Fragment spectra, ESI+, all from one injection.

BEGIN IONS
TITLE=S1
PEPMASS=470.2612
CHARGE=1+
70.0658 100 C4H8N+
72.0814 5 C4H10N+
84.0813 7 C5H10N+
86.0969 8 C5H12N+
127.0867 36 C6H11N2O+
129.1023 10 C6H13N2O+
155.0814 30 C7H11N2O2+
169.1334 49 C9H17N2O+
187.0712 5 C7H11N2O4+
197.1286 12 C10H17N2O2+
199.1077 5 C9H15N2O3+
217.1181 31 C9H17N2O4+
229.1544 6 C11H21N2O3+
254.1496 7 C12H20N3O3+
256.1289 27 C11H18N3O4+
274.1394 23 C11H20N3O5+ (loss of C10H16N2O2)
383.1916 4
470.2628 14 C21H36N5O7+ (precursor)
END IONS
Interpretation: C21H36N5O7+; most likely C21H35N5O7 as [M+H]+. No structure assigned. (p = 0.93). Collision energy 35.
Structure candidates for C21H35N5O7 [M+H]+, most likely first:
CC(C)C(NC(=O)C1CCCN1)C(=O)NCC(=O)N1CCCC1C(=O)NC(C(=O)O)C(C)O (in silico) (13%)
something else (87%)

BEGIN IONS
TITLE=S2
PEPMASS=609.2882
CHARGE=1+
70.0658 30 C4H8N+
84.0449 26 C4H6NO+
84.0813 13 C5H10N+
86.0606 12 C4H8NO+
86.0969 100 C5H12N+
110.0714 9 C5H8N3+
129.1023 16 C6H13N2O+
130.0499 31 C5H8NO3+
136.0756 49 C8H10NO+
147.0763 38 C5H11N2O3+
193.0970 62 C10H13N2O2+
215.1391 9 C10H19N2O3+
221.0918 40 C11H13N2O3+
240.0975 9 C10H14N3O4+
241.0814 23 C10H13N2O5+
243.1340 14 C11H19N2O4+
258.1083 30 C10H16N3O5+
334.1758 11 C17H24N3O4+
END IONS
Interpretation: C27H41N6O10+; most likely C27H40N6O10 as [M+H]+. No structure assigned. Class: Polypeptides. (p = 0.97). Collision energy 35.
Structure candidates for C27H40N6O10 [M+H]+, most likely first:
CC(C)CC(NC(=O)C(Cc1ccc(O)cc1)NC(=O)CN)C(=O)NC(CCC(=O)O)C(=O)NC(CCC(N)=O)C(=O)O (in silico) (13%)
something else (87%)

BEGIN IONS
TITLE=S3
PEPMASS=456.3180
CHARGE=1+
70.0345 2
70.0658 100 C4H8N+
72.0814 5 C4H10N+
84.0813 27 C5H10N+
86.0604 3
86.0969 11 C5H12N+
110.0716 6 C5H8N3+
127.0867 7 C6H11N2O+
129.1023 71 C6H13N2O+
155.0813 3
169.1333 5 C9H17N2O+
183.1491 6 C10H19N2O+
197.1645 3
211.1436 3
215.1389 88 C10H19N2O3+
229.1544 47 C11H21N2O3+
242.1864 2
343.1708 3
END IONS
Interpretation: C22H42N5O5+; most likely C22H41N5O5 as [M+H]+. No structure assigned. (p = 0.96). Collision energy 35.

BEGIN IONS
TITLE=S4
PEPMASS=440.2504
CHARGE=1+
70.0658 100 C4H8N+
72.0814 4 C4H10N+
84.0813 4 C5H10N+
86.0970 5 C5H12N+
110.0716 5 C5H8N3+
127.0867 45 C6H11N2O+
155.0814 49 C7H11N2O2+
169.1335 68 C9H17N2O+
173.0922 4 C7H13N2O3+
187.1076 51 C8H15N2O3+
197.1283 17 C10H17N2O2+
244.1290 60 C10H18N3O4+ (loss of C10H16N2O2)
254.1496 11 C12H20N3O3+ (loss of C8H14N2O3)
266.1133 7 C12H16N3O4+ (loss of C8H18N2O2)
337.1861 6
343.1972 4 C15H27N4O5+ (loss of C5H7NO)
353.1813 7
440.2500 33 C20H34N5O6+ (precursor)
END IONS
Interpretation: C20H34N5O6+; most likely C20H33N5O6 as [M+H]+. No structure assigned. (p = 0.99). Collision energy 35.
Structure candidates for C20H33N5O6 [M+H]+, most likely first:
CC(NC(=O)C1CCCN1C(=O)CNC(=O)C(NC(=O)C1CCCN1)C(C)C)C(=O)O (in silico) (20%)
something else (80%)

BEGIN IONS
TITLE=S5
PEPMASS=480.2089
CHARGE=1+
68.0501 7 C4H6N+
70.0658 14 C4H8N+
84.0813 4
86.0606 100 C4H8NO+
86.0968 6 C5H12N+
99.0557 4
110.0716 4 C5H8N3+
117.0662 3
120.0809 11 C8H10N+
129.1024 4
136.0426 5
143.0814 37 C6H11N2O2+
166.0861 11 C9H12NO2+
171.0763 46 C7H11N2O3+
177.1021 5 C10H13N2O+
189.0870 3
223.1076 13 C11H15N2O3+
336.1549 42 C16H22N3O5+ (loss of C5H8N2O3)
END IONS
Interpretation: C21H30N5O8+; most likely C21H29N5O8 as [M+H]+. No structure assigned. Class: Carboxylic acids and derivatives. (p = 0.99). Collision energy 35.
Structure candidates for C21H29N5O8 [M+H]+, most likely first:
NCC(=O)NC(CO)C(=O)N1CC(O)CC1C(=O)NCC(=O)NC(Cc1ccccc1)C(=O)O (in silico) (17%)
something else (83%)

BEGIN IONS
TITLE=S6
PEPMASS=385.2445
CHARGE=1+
70.0339 2
70.0657 100 C4H8N+
70.0955 2
72.0814 17 C4H10N+
86.0969 18 C5H12N+
98.0604 4 C5H8NO+
126.0550 2
169.1334 21 C9H17N2O+
183.1491 46 C10H19N2O+
189.1232 12 C8H17N2O3+ (loss of C10H16N2O2)
197.1283 19 C10H17N2O2+ (loss of C8H16N2O3)
211.1439 25 C11H19N2O2+ (loss of C7H14N2O3)
286.1757 39 C13H24N3O4+ (loss of C5H9NO)
385.2462 4 C18H33N4O5+ (precursor)
END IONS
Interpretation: C18H33N4O5+; most likely C18H32N4O5 as [M+H]+. No structure assigned. (p = 1.00). Collision energy 35.
Structure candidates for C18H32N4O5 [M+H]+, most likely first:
CC(C)CC(NC(=O)C1CCCN1C(=O)C(N)C(C)C)C(=O)NCC(=O)O (in silico) (14%)
CCC(C)C(NC(=O)C1CCCN1C(=O)C(N)C(C)C)C(=O)NCC(=O)O (in silico) (5%)
something else (81%)

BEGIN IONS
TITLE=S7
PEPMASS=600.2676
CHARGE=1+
70.0658 46 C4H8N+
72.0814 9 C4H10N+
84.0813 13 C5H10N+
86.0605 13 C4H8NO+
86.0969 20 C5H12N+
110.0716 8 C5H8N3+
127.0869 7 C6H11N2O+
129.1022 14 C6H13N2O+
155.0813 7 C7H11N2O2+
171.0762 10 C7H11N2O3+
282.1064 10
308.1580 13 C13H23N3NaO4+
335.1321 14
379.1581 36 C20H27O5S+
423.1845 40
492.2417 29
536.2684 100 C23H39N5NaO8+ (loss of CH4OS)
600.2608 15
END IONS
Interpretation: C24H43N5NaO9S+; most likely C24H43N5O9S as [M+Na]+. No structure assigned. This ion alone may not settle the call. (p = 0.92). Collision energy 35.

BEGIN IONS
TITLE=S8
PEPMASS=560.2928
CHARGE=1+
70.0658 100 C4H8N+
72.0812 4
74.0607 6 C3H8NO+
84.0449 3
84.0813 11 C5H10N+
86.0607 5 C4H8NO+
86.0969 30 C5H12N+
101.0712 4 C4H9N2O+
102.0553 5 C4H8NO2+
110.0715 5 C5H8N3+
129.1023 13 C6H13N2O+
140.0705 8 C7H10NO2+
168.0655 6 C8H10NO3+
185.0923 4
199.1072 5 C9H15N2O3+
203.1025 34 C8H15N2O4+
217.1181 95 C9H17N2O4+
231.0973 40 C9H15N2O5+
END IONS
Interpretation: C24H42N5O10+; most likely C24H41N5O10 as [M+H]+. No structure assigned. (p = 0.98). Collision energy 35.
Structure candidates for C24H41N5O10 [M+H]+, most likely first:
CCC(C)C(NC(=O)C(CCC(=O)O)NC(=O)C(N)C(C)O)C(=O)N1CCCC1C(=O)NC(C(=O)O)C(C)O (in silico) (20%)
something else (80%)

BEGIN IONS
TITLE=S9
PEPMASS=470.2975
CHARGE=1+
70.0658 96 C4H8N+
72.0814 3
84.0449 4
86.0969 61 C5H12N+
98.0604 8 C5H8NO+
101.0714 3
126.0550 5 C6H8NO2+
129.1024 4
130.0499 25 C5H8NO3+
147.0763 73 C5H11N2O3+
169.1335 4
183.1491 100 C10H19N2O+
197.1283 3
211.1440 62 C11H19N2O2+
260.1603 19 C11H22N3O4+
324.2276 5 C17H30N3O3+ (loss of C5H10N2O3)
357.2127 33 C16H29N4O5+ (loss of C6H11NO)
470.2971 12 C22H40N5O6+ (precursor)
END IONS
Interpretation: C22H40N5O6+; most likely C22H39N5O6 as [M+H]+. No structure assigned. (p = 0.99). Collision energy 35.

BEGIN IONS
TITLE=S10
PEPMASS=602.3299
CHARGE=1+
70.0658 100 C4H8N+
84.0813 34 C5H10N+
86.0605 6 C4H8NO+
86.0970 12 C5H12N+
101.1077 6 C5H13N2+
120.0810 24 C8H10N+
127.0867 31 C6H11N2O+
129.1023 39 C6H13N2O+
130.0863 12 C6H12NO2+
147.1127 25 C6H15N2O2+
155.0814 38 C7H11N2O2+
177.1022 16 C10H13N2O+
226.1549 21 C11H20N3O2+
244.1654 62 C11H22N3O3+
283.1767 6 C13H23N4O3+
301.1867 45 C13H25N4O4+
398.2394 85 C18H32N5O5+
602.3311 20 C29H44N7O7+ (precursor)
END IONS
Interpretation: C29H44N7O7+; most likely C29H43N7O7 as [M+H]+. No structure assigned. (p = 0.92). Collision energy 35.
Structure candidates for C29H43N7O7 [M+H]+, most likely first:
NCCCCC(NC(=O)C1CCCN1C(=O)CNC(=O)C1CCCN1C(=O)C(Cc1ccccc1)NC(=O)CN)C(=O)O (in silico) (22%)
something else (78%)

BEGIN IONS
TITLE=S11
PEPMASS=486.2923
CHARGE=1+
70.0658 100 C4H8N+
72.0814 14 C4H10N+
84.0813 5 C5H10N+
86.0969 26 C5H12N+
98.0604 5 C5H8NO+
159.0763 10 C6H11N2O3+
169.1334 27 C9H17N2O+
171.1128 4 C8H15N2O2+
183.1491 58 C10H19N2O+
197.1283 32 C10H17N2O2+
211.1439 28 C11H19N2O2+
268.1653 11 C13H22N3O3+
272.1602 9 C12H22N3O4+
310.2121 5 C16H28N3O3+ (loss of C6H12N2O4)
367.2336 4 C18H31N4O4+ (loss of C4H9NO3)
369.2128 5 C17H29N4O5+ (loss of C5H11NO2)
387.2232 24 C17H31N4O6+ (loss of C5H9NO)
486.2900 7 C22H40N5O7+ (precursor)
END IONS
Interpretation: C22H40N5O7+; most likely C22H39N5O7 as [M+H]+. No structure assigned. (p = 0.99). Collision energy 35.
Structure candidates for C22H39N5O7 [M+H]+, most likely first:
CC(C)CC(NC(=O)C1CCCN1C(=O)C(N)C(C)C)C(=O)NCC(=O)NC(C(=O)O)C(C)O (in silico) (12%)
something else (88%)

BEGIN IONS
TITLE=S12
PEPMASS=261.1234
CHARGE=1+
70.0658 68 C4H8N+ pyrrolinium (proline/pyrrolidine immonium)
91.0547 2
98.0605 17 C5H8NO+ (loss of C9H9NO2)
107.0494 41 C7H7O+ hydroxybenzyl
113.0712 7 C5H9N2O+ (loss of C9H8O2)
119.0493 4 C8H7O+ (loss of C6H10N2O2)
120.0809 2
136.0756 100 C8H10NO+ tyrosine immonium
147.0439 6 C9H7O2+ (loss of C5H10N2O)
154.0736 12 C7H10N2O2+•
155.0814 20 C7H11N2O2+ from *C1N=C(O)C2CCCN2C1=O
188.1069 4 C12H14NO+ (loss of C2H3NO2)
233.1282 8 C13H17N2O2+ (loss of CO)
261.1231 46 C14H17N2O3+ (precursor)
END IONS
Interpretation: Putatively cyclo(tyrosyl-prolyl) (C14H16N2O3, [M+H]+): O=C1C(Cc2ccc(O)cc2)N=C(O)C2CCCN12. Collision energy 35.

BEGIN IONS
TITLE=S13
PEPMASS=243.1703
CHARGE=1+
55.0186 32 C3H3O+ (loss of C9H20N2O2)
69.0705 5 C5H9+ (loss of C7H14N2O3)
84.0813 99 C5H10N+ (loss of C7H13NO3)
96.0812 3
97.0652 100 C6H9O+ (loss of C6H14N2O2)
112.0760 6 C6H10NO+ (loss of C6H13NO2)
129.1023 26 C6H13N2O+ (loss of C6H10O2)
130.0863 9 C6H12NO2+ (loss of C6H11NO)
147.1127 5 C6H15N2O2+ (loss of C6H8O)
180.1382 22 C11H18NO+ (loss of CH5NO2)
183.1491 2
207.1491 17 C12H19N2O+ (loss of 2 H2O)
225.1596 8 C12H21N2O2+ (loss of H2O)
226.1434 3
243.1702 13 C12H23N2O3+ (precursor)
END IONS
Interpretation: C12H23N2O3+; most likely C12H22N2O3 as [M+H]+. No structure assigned. (p = 0.97). Collision energy 35.

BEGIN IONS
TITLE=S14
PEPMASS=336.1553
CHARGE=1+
68.0501 10 C4H6N+
84.0813 4
86.0605 100 C4H8NO+
120.0809 12 C8H10N+
126.0915 3
143.0815 35 C6H11N2O2+ (loss of C10H11NO3)
166.0862 10 C9H12NO2+ (loss of C7H10N2O3)
171.0763 21 C7H11N2O3+ (loss of C9H11NO2)
177.1022 4 C10H13N2O+ (loss of C6H9NO4)
223.1076 7 C11H15N2O3+ (loss of C5H7NO2)
336.1548 4 C16H22N3O5+ (precursor)
END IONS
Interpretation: C16H22N3O5+; most likely C16H21N3O5 as [M+H]+. No structure assigned. (p = 0.99). Collision energy 35.
Structure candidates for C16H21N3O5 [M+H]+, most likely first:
O=C(CNC(=O)C1CC(O)CN1)NC(Cc1ccccc1)C(=O)O (in silico) (22%)
something else (78%)

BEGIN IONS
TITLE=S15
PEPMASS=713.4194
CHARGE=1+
70.0658 93 C4H8N+
84.0450 6 C4H6NO+
84.0813 18 C5H10N+
86.0970 9 C5H12N+
101.0713 7 C4H9N2O+
115.0868 39 C5H11N2O+
129.1023 22 C6H13N2O+
148.0603 12 C5H10NO4+
196.1444 7 C10H18N3O+
197.1283 9 C10H17N2O2+
198.1236 21 C9H16N3O2+
214.1548 5 C10H20N3O2+
226.1185 100 C10H16N3O3+
339.2025 24
371.1921 8
469.2291 7 C21H33N4O8+
486.2553 41
713.4207 5 C32H57N8O10+ (precursor)
END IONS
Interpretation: C32H57N8O10+; most likely C32H56N8O10 as [M+H]+. No structure assigned. (p = 0.96). Collision energy 35.

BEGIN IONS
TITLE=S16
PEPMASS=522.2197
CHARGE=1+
68.0501 8 C4H6N+
70.0658 6 C4H8N+
72.0814 4 C4H10N+
84.0813 4
86.0177 3
86.0605 100 C4H8NO+
120.0809 22 C8H10N+
129.1023 6 C6H13N2O+
130.0498 4
143.0814 32 C6H11N2O2+
148.0603 7 C5H10NO4+
170.0446 3
171.0763 38 C7H11N2O3+
177.1021 13 C10H13N2O+
187.0712 4
205.0814 16 C7H13N2O5+
300.1181 3
318.1291 55 C12H20N3O7+
END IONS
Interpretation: C23H32N5O9+; most likely C23H31N5O9 as [M+H]+. No structure assigned. (p = 0.98). Collision energy 35.
Structure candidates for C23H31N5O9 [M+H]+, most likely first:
NCC(=O)NC(Cc1ccccc1)C(=O)N1CC(O)CC1C(=O)NCC(=O)NC(CCC(=O)O)C(=O)O (in silico) (20%)
something else (80%)

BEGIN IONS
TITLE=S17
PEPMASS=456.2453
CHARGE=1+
70.0658 67 C4H8N+
72.0814 2
86.0606 16 C4H8NO+
86.0969 4
127.0088 2
127.0866 100 C6H11N2O+
129.1024 3
143.0815 5 C6H11N2O2+
155.0813 39 C7H11N2O2+
171.0763 9 C7H11N2O3+
189.0868 2
268.1291 3
302.1706 12 C13H24N3O5+ (loss of C7H10N2O2)
399.2233 4 C18H31N4O6+ (loss of C2H3NO)
END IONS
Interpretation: C20H34N5O7+; most likely C20H33N5O7 as [M+H]+. No structure assigned. (p = 0.96). Collision energy 35.
Structure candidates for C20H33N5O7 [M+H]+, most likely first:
CC(C)CC(NC(=O)CNC(=O)C1CC(O)CN1C(=O)C1CCCN1C(=O)CN)C(=O)O (in silico) (9%)
CCC(C)C(NC(=O)CNC(=O)C1CC(O)CN1C(=O)C1CCCN1C(=O)CN)C(=O)O (in silico) (4%)
something else (87%)

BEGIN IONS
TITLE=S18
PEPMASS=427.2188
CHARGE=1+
70.0658 100 C4H8N+
72.0815 3
74.0607 3
84.0449 4
84.0813 4 C5H10N+
86.0969 6 C5H12N+
110.0716 4
129.1022 3
140.0706 8 C7H10NO2+
169.1335 7 C9H17N2O+
185.0918 3
215.1389 78 C10H19N2O3+
END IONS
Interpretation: C19H31N4O7+; most likely C19H30N4O7 as [M+H]+. No structure assigned. (p = 0.96). Collision energy 35.

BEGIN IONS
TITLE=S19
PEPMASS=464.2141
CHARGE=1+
68.0501 7 C4H6N+
70.0658 4
84.0814 3
86.0606 100 C4H8NO+
86.0967 3
86.1026 2
101.0713 5 C4H9N2O+
120.0809 17 C8H10N+
129.1023 6 C6H13N2O+
143.0814 37 C6H11N2O2+
147.0764 4
166.0862 10 C9H12NO2+
171.0763 43 C7H11N2O3+
177.1022 9 C10H13N2O+
189.0868 4 C7H13N2O4+
223.1075 12 C11H15N2O3+
260.1239 34 C10H18N3O5+
336.1549 35 C16H22N3O5+ (loss of C5H8N2O2)
END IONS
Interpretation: C21H30N5O7+; most likely C21H29N5O7 as [M+H]+. No structure assigned. (p = 0.98). Collision energy 35.
Structure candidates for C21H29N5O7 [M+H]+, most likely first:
CC(NC(=O)CN)C(=O)N1CC(O)CC1C(=O)NCC(=O)NC(Cc1ccccc1)C(=O)O (in silico) (11%)
something else (89%)

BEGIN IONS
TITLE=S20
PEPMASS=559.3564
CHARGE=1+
70.0658 92 C4H8N+
84.0813 58 C5H10N+
86.0605 13 C4H8NO+
86.0969 60 C5H12N+
112.0871 23 C5H10N3+
129.1023 61 C6H13N2O+
155.0813 21 C7H11N2O2+
157.1089 14 C6H13N4O+
169.1086 44 C7H13N4O+
197.1034 48 C8H13N4O2+
247.1106 22
282.1924 21
310.1874 12
412.3041 14 C19H38N7O3+ (loss of C5H9NO4)
458.3088 19 C20H40N7O5+ (loss of C4H7NO2)
497.3584 13
542.3289 20 C24H44N7O7+ (loss of NH3)
559.3568 100 C24H47N8O7+ (precursor)
END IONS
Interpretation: C24H47N8O7+; most likely C24H46N8O7 as [M+H]+. No structure assigned. (p = 0.95). Collision energy 35.
Structure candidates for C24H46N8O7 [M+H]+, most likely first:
CC(C)CC(NC(=O)CNC(=O)C(N)CCCNC(=N)N)C(=O)NC(CC(C)C)C(=O)NC(C(=O)O)C(C)O (in silico) (6%)
CCC(C)C(NC(=O)CNC(=O)C(N)CCCNC(=N)N)C(=O)NC(C(=O)NC(C(=O)O)C(C)O)C(C)CC (in silico) (4%)
something else (90%)

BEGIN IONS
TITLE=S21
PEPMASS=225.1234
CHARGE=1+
70.0656 2
84.0449 60 C4H6NO+ (loss of C7H11NO2)
84.0811 3
86.0538 2
86.0969 100 C5H12N+ (loss of C6H5NO3)
129.0658 6 C5H9N2O2+ (loss of C6H8O)
141.0657 4
152.1071 3
197.1283 27 C10H17N2O2+ (loss of CO)
225.1242 7 C11H17N2O3+ (precursor)
END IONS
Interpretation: Ion formula C11H17N2O3+; adduct and structure open. Class: Carboxylic acids and derivatives. (p = 1.00). Collision energy 35.

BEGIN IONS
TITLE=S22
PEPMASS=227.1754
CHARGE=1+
55.0549 4
83.0860 6 C6H11+ (loss of C6H12N2O2)
86.0969 3
100.0596 2
100.1123 100 C6H14N+ (loss of C6H9NO2)
209.1646 16 C12H21N2O+ (loss of H2O)
227.1750 14 C12H23N2O2+ (precursor)
END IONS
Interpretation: Ion formula C12H23N2O2+; adduct and structure open. (p = 1.00). Collision energy 35.

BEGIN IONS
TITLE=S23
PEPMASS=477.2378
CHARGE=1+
56.0502 5 C3H6N+
69.0341 29 C4H5O+
70.0657 84 C4H8N+
74.0606 20 C3H8NO+
101.0713 5 C4H9N2O+
113.0712 5 C5H9N2O+
124.0394 11 C6H6NO2+
150.0549 39 C8H8NO2+
151.0626 47
157.0971 25 C7H13N2O2+
167.0815 4
168.0654 19 C8H10NO3+
183.1491 4
185.0920 4 C8H13N2O3+
188.0375 4
214.0530 37 C9H12NO3S+
229.1544 100 C11H21N2O3+
249.0901 18
END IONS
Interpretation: Ion formula C20H37N4O7S+; adduct and structure open. Class: Polypeptides. (p = 0.97). Collision energy 35.

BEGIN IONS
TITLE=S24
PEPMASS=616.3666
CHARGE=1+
70.0658 8 C4H8N+
86.0606 32 C4H8NO+
86.0969 44 C5H12N+
100.0760 7 C5H10NO+
128.0706 24 C6H10NO2+
143.0815 32 C6H11N2O2+
143.1177 20 C7H15N2O+
145.0970 37 C6H13N2O2+
163.1076 23 C6H15N2O3+
171.0762 100 C7H11N2O3+
188.1028 10 C7H14N3O3+
256.1653 12 C12H22N3O3+
258.1809 8 C12H24N3O3+
284.1602 31 C13H22N3O4+
341.1814 7 C14H29O9+
426.2702 7 C19H40NO9+ (loss of C8H10N6)
428.2499 11 C19H34N5O6+ (loss of C8H16N2O3)
446.2601 47
END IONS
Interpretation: C27H50N7O9+; most likely C27H49N7O9 as [M+H]+. No structure assigned. (p = 0.94). Collision energy 35.

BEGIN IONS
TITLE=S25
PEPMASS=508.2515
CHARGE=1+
83.0609 2
86.0969 17 C5H12N+
110.0102 2
110.0715 100 C5H8N3+
156.0767 3
181.1083 2
209.1031 7
227.1136 19
391.2082 12 C18H27N6O4+ (loss of C4H7NO3)
419.2029 8
437.2135 2
508.2508 11 C22H34N7O7+ (precursor)
END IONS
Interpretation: C22H34N7O7+; most likely C22H33N7O7 as [M+H]+. No structure assigned. (p = 0.96). Collision energy 35.
Structure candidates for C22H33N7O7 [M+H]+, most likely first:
CCC(C)C(NC(=O)CNC(=O)C1CCC(=O)N1)C(=O)NC(Cc1cnc[nH]1)C(=O)NC(C)C(=O)O (in silico) (21%)
something else (79%)

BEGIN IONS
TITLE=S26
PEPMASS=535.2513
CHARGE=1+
68.0501 5 C4H6N+
70.0658 4
86.0605 66 C4H8NO+
90.0554 2
101.0713 7 C4H9N2O+
120.0809 21 C8H10N+
129.0659 15 C5H9N2O2+
143.0814 46 C6H11N2O2+
161.0919 12 C6H13N2O3+
171.0763 100 C7H11N2O3+
177.1021 14 C10H13N2O+
188.1031 4 C7H14N3O3+
214.1184 8 C9H16N3O3+
218.1134 8 C8H16N3O4+
242.1132 45 C10H16N3O4+
260.1239 4
331.1607 46 C13H23N4O6+
418.2076 4
END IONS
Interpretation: C24H35N6O8+; most likely C24H34N6O8 as [M+H]+. No structure assigned. (p = 0.99). Collision energy 35.
Structure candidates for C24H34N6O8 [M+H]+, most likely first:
CC(NC(=O)C(C)NC(=O)CNC(=O)C1CC(O)CN1C(=O)C(Cc1ccccc1)NC(=O)CN)C(=O)O (in silico) (19%)
something else (81%)

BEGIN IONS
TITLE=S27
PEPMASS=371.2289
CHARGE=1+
70.0658 100 C4H8N+
72.0814 20 C4H10N+
84.0449 6 C4H6NO+
84.0813 27 C5H10N+
86.0969 13 C5H12N+
116.0709 4 C5H10NO2+
127.0866 41 C6H11N2O+
129.1023 87 C6H13N2O+
130.0498 4 C5H8NO3+
155.0813 34 C7H11N2O2+
157.0970 4 C7H13N2O2+
169.1334 9 C9H17N2O+
215.1389 97 C10H19N2O3+ (loss of C7H12N2O2)
222.1236 8 C11H16N3O2+ (loss of C6H15NO3)
240.1340 15 C11H18N3O3+ (loss of C6H13NO2)
258.1447 7 C11H20N3O4+ (loss of C6H11NO)
272.1602 23 C12H22N3O4+ (loss of C5H9NO)
371.2291 5 C17H31N4O5+ (precursor)
END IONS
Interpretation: Ion formula C17H31N4O5+; adduct and structure open. (p = 0.98). Collision energy 35.

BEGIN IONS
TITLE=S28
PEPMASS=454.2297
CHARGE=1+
70.0658 100 C4H8N+
72.0814 13 C4H10N+
84.0449 6 C4H6NO+
84.0813 14 C5H10N+
86.0605 7 C4H8NO+
86.0969 19 C5H12N+
101.0713 7 C4H9N2O+
110.0716 12 C5H8N3+
127.0866 31 C6H11N2O+
129.1022 14 C6H13N2O+
155.0813 28 C7H11N2O2+
171.0762 7 C7H11N2O3+
183.1124 8 C9H15N2O2+
187.1076 38 C8H15N2O3+
209.0914 7 C10H13N2O3+
211.1077 6 C10H15N2O3+
226.1184 6 C10H16N3O3+
244.1294 17 C10H18N3O4+
END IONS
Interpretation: Ion formula C20H32N5O7+; adduct and structure open. Class: Polypeptides. May be an in-source fragment. (p = 1.00). Collision energy 35.

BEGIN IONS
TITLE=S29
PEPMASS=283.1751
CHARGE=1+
55.0096 11
57.0406 8
65.0558 9
66.0017 12
66.0145 8
66.0831 9
69.0359 9
89.0603 100 C4H9O2+ (loss of C8H18O5)
95.0746 9
112.0699 8
115.9127 9
133.0861 29 C6H13O3+ (loss of C6H14O4)
181.8581 10
193.0332 10
193.9138 8
232.8587 16
234.7885 9
237.7969 10
END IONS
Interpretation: C12H27O7+; most likely C12H26O7 as [M+H]+. No structure assigned. (p = 0.91). Collision energy 35.
Structure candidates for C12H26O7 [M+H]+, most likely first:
Hexaethylene glycol, OCCOCCOCCOCCOCCOCCO (39%)
something else (61%)
